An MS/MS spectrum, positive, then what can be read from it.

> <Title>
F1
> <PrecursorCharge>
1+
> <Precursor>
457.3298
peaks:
#1 69.070:423 (C5H9+)
#2 81.070:591 (C6H9+)
#3 95.085:628 (C7H11+)
#4 109.101:513 (C8H13+)
#5 135.117:343 (C10H15+)
#6 149.132:434 (C11H17+)
#7 163.148:413 (C12H19+)
#8 401.223:493
#9 411.324:1000 (C28H43O2+)
#10 412.328:343
//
Ion formula C29H45O4+; adduct and structure open. Retention 528 s.

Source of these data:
Organism or sample type: Alternaria
MS platform: Q Exactive
This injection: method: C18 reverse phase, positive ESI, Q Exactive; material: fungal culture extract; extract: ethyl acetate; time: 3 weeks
Dataset: Chemical and Genetic Fungal Diversity
